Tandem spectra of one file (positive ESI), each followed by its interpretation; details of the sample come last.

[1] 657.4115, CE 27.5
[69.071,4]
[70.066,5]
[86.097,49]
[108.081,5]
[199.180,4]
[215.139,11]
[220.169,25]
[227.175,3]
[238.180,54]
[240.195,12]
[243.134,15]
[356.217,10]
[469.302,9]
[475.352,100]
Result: Unassigned.

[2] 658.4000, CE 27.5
[55.055,41] "C4H7+"
[57.071,17] "C4H9+"
[59.050,30] "C3H7O+"
[69.071,54] "C5H9+"
[81.034,9] "C5H5O+"
[81.070,15] "C6H9+"
[83.086,100] "C6H11+"
[85.029,19] "C4H5O2+"
[95.086,12] "C7H11+"
[97.102,52] "C7H13+"
[109.101,8] "C8H13+"
[127.039,10] "C6H7O3+"
[375.310,77] "C21H43O5+"
[393.321,52] "C21H45O6+"
Result: Ion C30H60NO14+, likely [M+NH4]+ of C30H56O14; structure open. Estimated probability 0.97.

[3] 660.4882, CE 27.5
[57.071,45] "C4H9+"
[59.050,21] "C3H7O+"
[71.086,78] "C5H11+"
[85.102,45] "C6H13+"
[87.045,16] "C4H7O2+"
[89.060,100] "C4H9O2+"
[131.070,6] "C6H11O3+"
[133.086,85] "C6H13O3+"
[146.081,10]
[177.112,36] "C8H17O4+"
[185.191,8] "C12H25O+"
[229.215,8] "C14H29O2+"
[459.280,16] "C20H43O11+"
[660.494,8] "precursor"
Result: Ion C32H70NO12+, likely [M+NH4]+ of C32H66O12; structure open. Estimated probability 0.96.
Possible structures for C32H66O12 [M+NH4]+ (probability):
CCCCCCCCOCC(C)OCC(C)OCCOCCOCCOCCOCCOCCOCCOCCOCCO (in silico): 15%
CCCCCCCCCCOCCOCCOCCOCCOCCOCCOCCOCCOCCOCCOCCO: 3%
other: 82%

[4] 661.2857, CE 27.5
[138.091,96] "C8H12NO+"
[152.070,29] "C8H10NO2+"
[210.115,29] "C14H14N2+•"
[269.128,24] "C16H17N2O2+"
[279.112,56] "C17H15N2O2+"
[297.123,100] "C17H17N2O3+"
[309.123,32] "C18H17N2O3+"
[339.134,23] "C19H19N2O4+"
[369.144,43] "C20H21N2O5+"
[371.160,24] "C20H23N2O5+"
[448.186,54] "C25H26N3O5+"
[460.186,91] "C26H26N3O5+"
[492.212,72] "C27H30N3O6+ loss of C8H11NO3"
[585.271,32] "C33H37N4O6+ loss of C2H4O3"
Result: Ion C35H41N4O9+, likely [M+H]+ of C35H40N4O9; structure open. Estimated probability 0.97.

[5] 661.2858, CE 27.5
[136.076,23] "C8H10NO+"
[138.091,91] "C8H12NO+"
[152.070,32] "C8H10NO2+"
[210.115,31] "C14H14N2+•"
[269.128,25] "C16H17N2O2+"
[279.112,62] "C17H15N2O2+"
[297.123,100] "C17H17N2O3+"
[309.123,30] "C18H17N2O3+"
[339.134,25] "C19H19N2O4+"
[369.144,36] "C20H21N2O5+"
[448.187,47] "C25H26N3O5+"
[460.186,82] "C26H26N3O5+"
[492.213,61] "C27H30N3O6+ loss of C8H11NO3"
[585.270,25] "C33H37N4O6+ loss of C2H4O3"
Result: Ion C35H41N4O9+, likely [M+H]+ of C35H40N4O9; structure open. Estimated probability 0.97.

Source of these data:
Study organism: Carica papaya
Acquired on: Q Exactive
Project: Reference metabolome of Carica papaya, several tissues, redundant spectra removed
